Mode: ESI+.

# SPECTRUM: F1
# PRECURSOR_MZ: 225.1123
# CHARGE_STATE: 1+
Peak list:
m/z 81.0701: 34 C6H9+
m/z 95.0856: 42 C7H11+
m/z 119.0858: 80 C9H11+
m/z 121.0649: 36 C8H9O+
m/z 133.1014: 44 C10H13+ loss of C2H4O4
m/z 137.0961: 41 C9H13O+ loss of C3H4O3
m/z 151.0392: 155 C8H7O3+ loss of C4H10O
m/z 161.1328: 45
m/z 169.0497: 56 C8H9O4+ loss of C4H8
m/z 179.1069: 142 C11H15O2+ loss of CH2O2
m/z 207.1018: 207 C12H15O3+ loss of H2O
m/z 207.1747: 32
m/z 209.0812: 44 C11H13O4+ loss of CH4
m/z 225.1125: 999 precursor
Interpretation: Ion formula C12H17O4+; adduct and structure open. Retention 7.7 min.

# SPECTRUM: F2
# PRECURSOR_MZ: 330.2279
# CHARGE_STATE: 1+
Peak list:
m/z 81.0702: 414 C6H9+
m/z 95.0857: 596 C7H11+
m/z 97.0649: 349 C6H9O+
m/z 99.0444: 273 C5H7O2+
m/z 104.0707: 498
m/z 106.0864: 480
m/z 109.1012: 345 C8H13+
m/z 123.0806: 534 C8H11O+
m/z 226.1804: 999 C13H24NO2+
m/z 235.1340: 451 C14H19O3+ loss of C3H13NO2
m/z 253.1440: 747 C14H21O4+ loss of C3H11NO
m/z 277.1797: 321 C17H25O3+ loss of 2 H2O + NH3
m/z 312.2179: 628 C17H30NO4+ loss of H2O
m/z 312.2901: 249
Interpretation: Ion formula C17H32NO5+; adduct and structure open. Retention 7.8 min.

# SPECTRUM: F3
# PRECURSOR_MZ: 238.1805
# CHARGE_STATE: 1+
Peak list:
m/z 81.0700: 69 C6H9+
m/z 83.0857: 68 C6H11+
m/z 93.0701: 72 C7H9+
m/z 95.0856: 150 C7H11+
m/z 105.0698: 79 C8H9+
m/z 109.1012: 122 C8H13+
m/z 133.1013: 88 C10H13+
m/z 175.1485: 125 C13H19+ loss of CH5NO2
m/z 182.1546: 71 C11H20NO+ loss of C3H4O
m/z 192.1748: 128 C13H22N+ loss of CH2O2
m/z 210.1849: 136 C13H24NO+ loss of CO
m/z 220.1703: 128 C14H22NO+ loss of H2O
m/z 221.1546: 75 C14H21O2+ loss of NH3
m/z 238.1803: 999 precursor
Interpretation: Ion formula C14H24NO2+; adduct and structure open. Retention 7.8 min.

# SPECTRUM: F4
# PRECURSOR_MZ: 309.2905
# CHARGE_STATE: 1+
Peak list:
m/z 138.1279: 714 C9H16N+
m/z 184.1698: 114 C11H22NO+
m/z 309.2903: 999 precursor
Interpretation: Likely formula C19H36N2O ([M+H]+, ion C19H37N2O+). Retention 7.9 min.
Structure candidates for C19H36N2O [M+H]+, most likely first: CCCCN1CC2CCCN3CCCC(C1CCCCO)C23: 0.13; not listed: 0.87

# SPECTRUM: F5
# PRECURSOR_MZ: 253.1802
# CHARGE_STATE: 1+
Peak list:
m/z 85.0650: 999 C5H9O+
m/z 95.0856: 495 C7H11+
m/z 107.0857: 945 C8H11+
m/z 113.0600: 366 C6H9O2+
m/z 119.0857: 470 C9H11+
m/z 121.1013: 448 C9H13+
m/z 123.0805: 361 C8H11O+
m/z 133.1012: 437 C10H13+
m/z 157.1014: 368 C12H13+ loss of C3H12O3
m/z 159.1172: 774 C12H15+ loss of C3H10O3
m/z 199.1485: 524 C15H19+ loss of 3 H2O
m/z 209.1539: 488 C13H21O2+ loss of C2H4O
m/z 217.1592: 604 C15H21O+ loss of 2 H2O
m/z 235.1696: 605 C15H23O2+ loss of H2O
Interpretation: Ion formula C15H25O3+; adduct and structure open. Retention 7.9 min.

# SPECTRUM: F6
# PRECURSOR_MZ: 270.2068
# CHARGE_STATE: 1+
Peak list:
m/z 81.0700: 393 C6H9+
m/z 93.0701: 272 C7H9+
m/z 95.0858: 339 C7H11+
m/z 107.0856: 263 C8H11+
m/z 109.1014: 325 C8H13+
m/z 121.1014: 326 C9H13+
m/z 123.1171: 342 C9H15+
m/z 133.1010: 481 C10H13+
m/z 137.0964: 263 C9H13O+
m/z 189.1638: 972 C14H21+ loss of CH7NO3
m/z 207.1748: 553 C14H23O+ loss of CH5NO2
m/z 235.1696: 999 C15H23O2+ loss of H2O + NH3
m/z 253.1809: 468 C15H25O3+ loss of NH3
m/z 270.2038: 416 precursor
Interpretation: Likely formula C15H24O3 ([M+NH4]+, ion C15H28NO3+). Retention 7.9 min.

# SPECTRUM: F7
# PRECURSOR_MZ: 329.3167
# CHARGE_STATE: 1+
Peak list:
m/z 83.0605: 11 C4H7N2+
m/z 98.0966: 7 C6H12N+
m/z 128.1435: 23 C8H18N+
m/z 130.1591: 20 C8H20N+
m/z 140.1435: 139 C9H18N+
m/z 158.1542: 90 C9H20NO+
m/z 172.1698: 147 C10H22NO+
m/z 181.1704: 7
m/z 184.1697: 28 C11H22NO+
m/z 201.1963: 30 C11H25N2O+
m/z 213.1963: 104 C12H25N2O+
m/z 214.1997: 7
m/z 311.3059: 90 C19H39N2O+ loss of H2O
m/z 329.3166: 999 precursor
Interpretation: Likely formula C19H40N2O2 ([M+H]+, ion C19H41N2O2+). Retention 7.9 min.
Structure candidates for C19H40N2O2 [M+H]+, most likely first: CCCCCCCCNC(=O)CCNCCC(O)CCCCC (in silico): 0.11; not listed: 0.89

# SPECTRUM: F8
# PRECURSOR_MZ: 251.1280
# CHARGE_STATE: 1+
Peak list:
m/z 121.0286: 93 C7H5O2+
m/z 147.1170: 38
m/z 149.0599: 920 C9H9O2+
m/z 177.0914: 38
m/z 205.1225: 897 C13H17O2+ loss of CH2O2
m/z 233.1175: 999 C14H17O3+ loss of H2O
m/z 233.1547: 34
Interpretation: Likely formula C14H18O4 ([M+H]+, ion C14H19O4+). Retention 7.9 min.
Structure candidates for C14H18O4 [M+H]+, most likely first: 5-(4-ethoxyphenyl)-3-methyl-5-oxopentanoic acid, CCOc1ccc(C(=O)CC(C)CC(=O)O)cc1: 0.22; 6-(4-ethoxyphenyl)-6-oxohexanoic acid, CCOc1ccc(C(=O)CCCCC(=O)O)cc1: 0.17; not listed: 0.61

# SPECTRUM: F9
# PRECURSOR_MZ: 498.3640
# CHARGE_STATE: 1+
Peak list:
m/z 87.0804: 35
m/z 97.0649: 225 C6H9O+
m/z 101.0961: 37
m/z 115.0755: 999 C6H11O2+
m/z 117.0912: 574 C6H13O2+
m/z 173.1175: 56 C9H17O3+
m/z 175.1332: 202 C9H19O3+
m/z 231.1600: 45 C12H23O4+
m/z 233.1752: 80 C12H25O4+
Interpretation: Likely formula C24H48O9 ([M+NH4]+, ion C24H52NO9+). Retention 7.9 min.

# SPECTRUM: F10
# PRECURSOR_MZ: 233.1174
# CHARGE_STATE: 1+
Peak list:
m/z 96.9219: 41
m/z 121.0284: 159 C7H5O2+
m/z 149.0599: 999 C9H9O2+ loss of C5H8O
m/z 173.0962: 42 C12H13O+ loss of C2H4O2
m/z 177.0912: 31
m/z 205.1225: 660 C13H17O2+ loss of CO
m/z 233.1171: 247 precursor
Interpretation: Ion formula C14H17O3+; adduct and structure open. Retention 7.9 min.

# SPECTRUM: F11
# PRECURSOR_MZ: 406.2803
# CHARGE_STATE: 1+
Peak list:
m/z 95.0857: 88 C7H11+
m/z 97.0650: 643 C6H9O+
m/z 99.0441: 999 C5H7O2+
m/z 101.0596: 77 C5H9O2+
m/z 109.0651: 68 C7H9O+
m/z 109.1011: 57 C8H13+
m/z 111.0806: 142 C7H11O+
m/z 113.0596: 177 C6H9O2+
m/z 115.0753: 135 C6H11O2+
m/z 121.1009: 109 C9H13+
m/z 123.0805: 237 C8H11O+
m/z 137.0962: 150 C9H13O+
m/z 157.0863: 65 C8H13O3+
m/z 273.1448: 62
Interpretation: Tentative composition C20H40NO7+. Retention 7.9 min.

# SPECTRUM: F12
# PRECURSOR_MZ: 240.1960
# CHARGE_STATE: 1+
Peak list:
m/z 81.0701: 178 C6H9+
m/z 83.0857: 100 C6H11+
m/z 95.0856: 337 C7H11+
m/z 97.1013: 131 C7H13+
m/z 107.0857: 113 C8H11+
m/z 109.1012: 97 C8H13+
m/z 121.1012: 183 C9H13+
m/z 135.1169: 102 C10H15+
m/z 138.1279: 115 C9H16N+
m/z 177.1640: 205 C13H21+ loss of CH5NO2
m/z 194.1905: 598 C13H24N+ loss of CH2O2
m/z 195.1743: 92 C13H23O+ loss of CH3NO
m/z 222.1857: 185 C14H24NO+ loss of H2O
m/z 240.1960: 999 precursor
Interpretation: Ion formula C14H26NO2+; adduct and structure open. Retention 7.9 min.

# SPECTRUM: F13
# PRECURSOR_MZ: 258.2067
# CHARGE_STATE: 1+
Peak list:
m/z 81.0701: 59 C6H9+
m/z 83.0858: 42 C6H11+
m/z 95.0856: 106 C7H11+
m/z 97.1013: 45 C7H13+
m/z 107.0855: 34
m/z 121.1012: 83 C9H13+
m/z 135.1170: 48 C10H15+
m/z 138.1279: 47 C9H16N+
m/z 177.1640: 98 C13H21+ loss of CH7NO3
m/z 194.1905: 241 C13H24N+ loss of CH2O2 + H2O
m/z 195.1742: 46 C13H23O+ loss of CH5NO2
m/z 212.2011: 40 C13H26NO+ loss of CH2O2
m/z 222.1854: 110 C14H24NO+ loss of 2 H2O
m/z 240.1960: 999 C14H26NO2+ loss of H2O
Interpretation: Likely formula C14H27NO3 ([M+H]+, ion C14H28NO3+). Retention 7.9 min.
Structure candidates for C14H27NO3 [M+H]+, most likely first: 14-amino-14-oxotetradecanoic acid, NC(=O)CCCCCCCCCCCCC(=O)O (in silico): 0.12; 14-amino-7-oxotetradecanoic acid, NCCCCCCCC(=O)CCCCCC(=O)O: 0.06; not listed: 0.82

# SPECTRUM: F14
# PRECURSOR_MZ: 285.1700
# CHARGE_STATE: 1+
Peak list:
m/z 141.0909: 31
m/z 165.0912: 102 C10H13O2+
m/z 165.1276: 34
m/z 207.1382: 279 C13H19O2+ loss of C2H6O3
m/z 211.0967: 87 C11H15O4+ loss of C4H10O
m/z 249.1488: 999 C15H21O3+ loss of 2 H2O
m/z 267.1594: 426 C15H23O4+ loss of H2O
Interpretation: Likely formula C15H24O5 ([M+H]+, ion C15H25O5+). Retention 8.0 min.
Structure candidates for C15H24O5 [M+H]+, most likely first: Dihydroartemisinin, CC1CCC2C(C)C(O)OC3OC4(C)CCC1C32OO4: 0.15; CC(C)(C)C1(O)CC2OCCC23COC2OCC(O)C231: 0.03; not listed: 0.82

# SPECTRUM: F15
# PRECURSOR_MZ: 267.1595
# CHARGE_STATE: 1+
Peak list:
m/z 95.0856: 67 C7H11+
m/z 123.0804: 87 C8H11O+
m/z 137.0957: 71 C9H13O+
m/z 165.0905: 143 C10H13O2+
m/z 165.1274: 81 C11H17O+
m/z 169.0860: 64 C9H13O3+ loss of C6H10O
m/z 174.1571: 82
m/z 189.1276: 71 C13H17O+ loss of C2H6O3
m/z 207.1381: 354 C13H19O2+ loss of C2H4O2
m/z 209.1175: 59 C12H17O3+ loss of C3H6O
m/z 211.0968: 72 C11H15O4+ loss of C4H8
m/z 249.1485: 999 C15H21O3+ loss of H2O
m/z 250.2090: 79
m/z 267.1589: 250 precursor
Interpretation: Ion formula C15H23O4+; adduct and structure open. Retention 8.0 min.

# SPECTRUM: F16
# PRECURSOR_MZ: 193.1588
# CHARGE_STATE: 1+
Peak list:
m/z 81.0701: 330 C6H9+
m/z 91.0543: 113 C7H7+
m/z 93.0700: 218 C7H9+
m/z 95.0856: 429 C7H11+ loss of C6H10O
m/z 105.0699: 182 C8H9+ loss of C5H12O
m/z 107.0855: 219 C8H11+ loss of C5H10O
m/z 109.1012: 263 C8H13+ loss of C5H8O
m/z 119.0856: 344 C9H11+ loss of C4H10O
m/z 121.1014: 144 C9H13+ loss of C4H8O
m/z 133.1014: 419 C10H13+ loss of C3H8O
m/z 147.1171: 246 C11H15+ loss of C2H6O
m/z 149.1325: 248 C11H17+ loss of C2H4O
m/z 175.1482: 935 C13H19+ loss of H2O
m/z 193.1588: 999 precursor
Interpretation: Ion formula C13H21O+; adduct and structure open. Retention 8.0 min.

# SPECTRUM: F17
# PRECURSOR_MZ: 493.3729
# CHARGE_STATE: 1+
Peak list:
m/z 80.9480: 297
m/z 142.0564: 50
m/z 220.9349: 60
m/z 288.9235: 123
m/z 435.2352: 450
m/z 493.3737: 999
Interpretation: No annotation. Retention 8.0 min.

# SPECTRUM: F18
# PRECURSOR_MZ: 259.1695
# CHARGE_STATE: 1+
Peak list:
m/z 81.0700: 67 C6H9+
m/z 83.0857: 48 C6H11+
m/z 95.0856: 156 C7H11+
m/z 97.1013: 67 C7H13+
m/z 109.1015: 100 C8H13+
m/z 119.0854: 47 C9H11+
m/z 133.1012: 54 C10H13+
m/z 175.1485: 234 C13H19+ loss of C4H4O2
m/z 188.0829: 67 C12H12O2+•
m/z 193.1591: 124 C13H21O+ loss of C4H2O
m/z 203.1066: 417 C13H15O2+ loss of C4H8
m/z 211.1699: 80
m/z 228.1961: 334
m/z 259.1696: 999 precursor
Interpretation: Ion formula C17H23O2+; adduct and structure open. Retention 8.0 min.

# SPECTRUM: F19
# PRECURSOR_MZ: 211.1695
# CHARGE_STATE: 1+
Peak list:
m/z 80.9480: 166
m/z 81.0701: 523 C6H9+
m/z 83.0858: 319 C6H11+
m/z 93.0701: 269 C7H9+
m/z 95.0856: 999 C7H11+
m/z 97.0651: 167 C6H9O+
m/z 97.1013: 249 C7H13+
m/z 107.0857: 180 C8H11+
m/z 109.1014: 590 C8H13+
m/z 119.0857: 389
m/z 133.1013: 336 C10H13+ loss of C3H10O2
m/z 147.1170: 196 C11H15+ loss of C2H8O2
m/z 175.1483: 725 C13H19+ loss of 2 H2O
m/z 193.1591: 271 C13H21O+ loss of H2O
Interpretation: Level 3: related to the [M+H-H2O]+ ion of 3-hydroxylauric acid, CCCCCCCCCC(O)CC(=O)O, with +C (+12.0000 Da). 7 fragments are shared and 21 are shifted. Ion formula C13H23O2+. The link is tentative. Retention 8.0 min.

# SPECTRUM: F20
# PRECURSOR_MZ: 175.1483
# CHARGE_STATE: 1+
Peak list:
m/z 79.0543: 50 C6H7+ loss of C7H12
m/z 81.0701: 125 C6H9+ loss of C7H10
m/z 91.0545: 114 C7H7+ loss of C6H12
m/z 93.0701: 142 C7H9+ loss of C6H10
m/z 95.0860: 61 C7H11+ loss of C6H8
m/z 105.0703: 160 C8H9+ loss of C5H10
m/z 107.0859: 60 C8H11+ loss of C5H8
m/z 119.0857: 291 C9H11+ loss of C4H8
m/z 121.1016: 27 C9H13+ loss of C4H6
m/z 133.1013: 325 C10H13+ loss of C3H6
m/z 147.1174: 169 C11H15+ loss of C2H4
m/z 157.1014: 33
m/z 168.8675: 28
m/z 175.1484: 999 precursor
Interpretation: Ion formula C13H19+; adduct and structure open. Retention 8.0 min.

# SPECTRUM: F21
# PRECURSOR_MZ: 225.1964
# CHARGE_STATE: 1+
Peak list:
m/z 81.0701: 66 C6H9+
m/z 93.0700: 54 C7H9+
m/z 95.0856: 62 C7H11+
m/z 96.0809: 48 C6H10N+
m/z 107.0857: 70 C8H11+
m/z 110.0966: 77 C7H12N+
m/z 121.1013: 59 C9H13+
m/z 124.1122: 120 C8H14N+
m/z 138.1278: 91 C9H16N+ loss of C4H9NO
m/z 163.1483: 92 C12H19+ loss of CH6N2O
m/z 180.1748: 999 C12H22N+ loss of CH3NO
m/z 190.1591: 51 C13H20N+ loss of H2O + NH3
m/z 208.1698: 226 C13H22NO+ loss of NH3
m/z 225.1962: 76 precursor
Interpretation: Likely formula C13H24N2O ([M+H]+, ion C13H25N2O+). Retention 8.1 min.

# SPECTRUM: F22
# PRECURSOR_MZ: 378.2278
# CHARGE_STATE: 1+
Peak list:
m/z 97.0650: 33
m/z 107.0494: 34
m/z 113.0600: 30
m/z 135.0806: 446 C9H11O+
m/z 179.1069: 999 C11H15O2+
m/z 223.1332: 420 C13H19O3+
Interpretation: Ion formula C21H32NO5+; adduct and structure open. Likely class: Benzene and substituted derivatives. Retention 8.1 min.

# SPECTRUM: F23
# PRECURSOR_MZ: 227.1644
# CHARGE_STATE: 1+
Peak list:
m/z 81.0701: 297 C6H9+
m/z 90.9768: 254
m/z 91.0544: 192 C7H7+
m/z 97.0650: 214 C6H9O+
m/z 107.0857: 271 C8H11+
m/z 111.0806: 170 C7H11O+
m/z 125.0963: 251 C8H13O+
m/z 131.0857: 226 C10H11+ loss of C3H12O3
m/z 133.1013: 987 C10H13+ loss of C3H10O3
m/z 149.1327: 210 C11H17+ loss of C2H6O3
m/z 163.1484: 208 C12H19+ loss of CH2O2 + H2O
m/z 173.1327: 987 C13H17+ loss of 3 H2O
m/z 191.1432: 391 C13H19O+ loss of 2 H2O
m/z 209.1539: 999 C13H21O2+ loss of H2O
Interpretation: Ion formula C13H23O3+; adduct and structure open. Retention 8.1 min.

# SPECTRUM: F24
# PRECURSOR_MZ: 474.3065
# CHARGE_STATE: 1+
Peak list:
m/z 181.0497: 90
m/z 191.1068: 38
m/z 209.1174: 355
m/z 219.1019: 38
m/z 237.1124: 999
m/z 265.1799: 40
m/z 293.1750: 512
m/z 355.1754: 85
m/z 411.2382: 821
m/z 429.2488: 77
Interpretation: No confident match or formula. Retention 8.1 min.

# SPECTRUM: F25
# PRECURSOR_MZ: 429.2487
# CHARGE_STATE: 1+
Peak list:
m/z 153.0547: 53 C8H9O3+
m/z 181.0496: 135 C9H9O4+
m/z 191.1068: 71 C12H15O2+
m/z 209.1174: 505 C12H17O3+
m/z 219.1018: 53 C13H15O3+
m/z 237.1124: 999 C13H17O4+
m/z 265.1801: 35
m/z 293.1749: 300 C17H25O4+
m/z 355.1754: 89 C18H27O7+ loss of C4H10O
m/z 411.2380: 304 C22H35O7+ loss of H2O
Interpretation: Ion formula C22H37O8+; adduct and structure open. Retention 8.1 min.

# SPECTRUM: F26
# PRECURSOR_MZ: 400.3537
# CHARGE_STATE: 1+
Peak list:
m/z 170.1541: 562 C10H20NO+
m/z 214.1803: 999 C12H24NO2+
m/z 339.3010: 210 C20H39N2O2+ loss of C2H7NO
m/z 382.3426: 34
m/z 400.3538: 225 precursor
Interpretation: Likely formula C22H45N3O3 ([M+H]+, ion C22H46N3O3+). Likely class: Fatty Acyls. Retention 8.1 min.
Structure candidates for C22H45N3O3 [M+H]+, most likely first: CCCCCCCC(=O)NCCN(CCO)CCNC(=O)CCCCCCC: 0.21; CCCCCCCC(=O)NCCNCCN(CCO)C(=O)CCCCCCC (in silico): 0.03; not listed: 0.76

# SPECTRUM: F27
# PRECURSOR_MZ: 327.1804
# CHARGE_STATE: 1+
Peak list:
m/z 107.0855: 41 C8H11+
m/z 149.0963: 34
m/z 153.0911: 44 C9H13O2+
m/z 195.1017: 407 C11H15O3+
m/z 207.1019: 78 C12H15O3+
m/z 209.1538: 999 C13H21O2+
m/z 213.1123: 170 C11H17O4+
m/z 213.1965: 54
m/z 225.1124: 171 C12H17O4+
m/z 235.0968: 89
m/z 253.1071: 91 C13H17O5+ loss of C4H10O
m/z 271.1188: 43 C13H19O6+ loss of C4H8
m/z 309.1706: 33
m/z 327.1803: 58 precursor
Interpretation: Tentative composition C17H27O6+. Retention 8.1 min.

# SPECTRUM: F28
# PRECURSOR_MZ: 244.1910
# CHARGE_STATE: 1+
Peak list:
m/z 81.0701: 200 C6H9+
m/z 83.0857: 252 C6H11+
m/z 95.0856: 219 C7H11+
m/z 97.1013: 209 C7H13+
m/z 107.0856: 162 C8H11+
m/z 109.1013: 197 C8H13+
m/z 121.1012: 248 C9H13+
m/z 135.1169: 303 C10H15+
m/z 149.1326: 387 C11H17+ loss of C2H9NO3
m/z 166.1592: 180 C11H20N+ loss of C2H6O3
m/z 191.1795: 490
m/z 209.1902: 317
m/z 212.1646: 999 C12H22NO2+ loss of CH4O
m/z 226.2167: 197
Interpretation: Likely formula C13H25NO3 ([M+H]+, ion C13H26NO3+). Retention 8.2 min.

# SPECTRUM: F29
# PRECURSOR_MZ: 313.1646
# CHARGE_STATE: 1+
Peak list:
m/z 95.0856: 127 C7H11+
m/z 105.0701: 94 C8H9+
m/z 109.1012: 93 C8H13+
m/z 119.0856: 109 C9H11+
m/z 123.0805: 999 C8H11O+
m/z 137.0962: 97 C9H13O+
m/z 147.0805: 130 C10H11O+
m/z 149.0963: 406 C10H13O+
m/z 151.0755: 239 C9H11O2+
m/z 165.0912: 507 C10H13O2+
m/z 169.0861: 421 C9H13O3+
m/z 193.0861: 797 C11H13O3+
m/z 211.0967: 879 C11H15O4+
m/z 229.1074: 195 C11H17O5+ loss of C5H8O
Interpretation: Ion formula C16H25O6+; adduct and structure open. Retention 8.2 min.

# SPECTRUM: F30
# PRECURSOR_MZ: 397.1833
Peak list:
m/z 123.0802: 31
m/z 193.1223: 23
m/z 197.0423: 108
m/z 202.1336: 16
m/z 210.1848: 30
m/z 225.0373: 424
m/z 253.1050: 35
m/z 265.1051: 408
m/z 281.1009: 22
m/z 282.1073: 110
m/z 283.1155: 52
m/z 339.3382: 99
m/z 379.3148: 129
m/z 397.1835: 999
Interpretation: Not annotated. Retention 8.2 min.

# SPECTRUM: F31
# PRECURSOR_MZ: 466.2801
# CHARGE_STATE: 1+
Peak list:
m/z 89.0598: 67
m/z 107.0491: 40 C7H7O+
m/z 133.0862: 58
m/z 135.0805: 699 C9H11O+
m/z 161.0962: 41 C11H13O+
m/z 179.1068: 663 C11H15O2+
m/z 223.1331: 999 C13H19O3+
m/z 267.1593: 207 C15H23O4+
Interpretation: Ion formula C25H40NO7+; adduct and structure open. Retention 8.2 min.

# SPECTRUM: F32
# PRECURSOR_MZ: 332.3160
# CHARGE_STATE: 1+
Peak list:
m/z 85.1015: 19 C6H13+
m/z 88.0759: 256 C4H10NO+
m/z 113.0597: 19 C6H9O2+
m/z 121.1011: 13 C9H13+
m/z 123.0806: 11 C8H11O+
m/z 132.1022: 17 C6H14NO2+
m/z 139.1118: 14 C9H15O+
m/z 150.1127: 106 C6H16NO3+
m/z 167.1065: 15
m/z 195.1012: 9
m/z 270.2794: 112 C17H36NO+ loss of C2H6O2
m/z 296.2947: 15 C19H38NO+ loss of 2 H2O
m/z 314.3051: 12 C19H40NO2+ loss of H2O
m/z 332.3164: 999 precursor
Interpretation: Ion formula C19H42NO3+; adduct and structure open. Retention 8.2 min.

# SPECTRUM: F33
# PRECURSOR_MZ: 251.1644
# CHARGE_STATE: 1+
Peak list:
m/z 105.0700: 24 C8H9+
m/z 137.0598: 194 C8H9O2+
m/z 145.1014: 50 C11H13+
m/z 147.1170: 159 C11H15+
m/z 157.1014: 77 C12H13+ loss of C3H10O3
m/z 163.1119: 31 C11H15O+ loss of C4H8O2
m/z 175.1119: 219 C12H15O+ loss of C3H8O2
m/z 187.1482: 53 C14H19+ loss of CH2O2 + H2O
m/z 191.1430: 23 C13H19O+ loss of C2H4O2
m/z 197.1326: 78 C15H17+ loss of 3 H2O
m/z 205.1588: 162 C14H21O+ loss of CH2O2
m/z 215.1433: 98 C15H19O+ loss of 2 H2O
m/z 233.1539: 92 C15H21O2+ loss of H2O
m/z 251.1642: 999 precursor
Interpretation: Likely formula C15H22O3 ([M+H]+, ion C15H23O3+). Retention 8.2 min.

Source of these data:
Source given for the study: Ocean Environmental Samples
Mass spectrometer: Q Exactive
Method: Q Exactive LC-MS
Project: 220420 PlumesBlooms EnvMetabOrbi
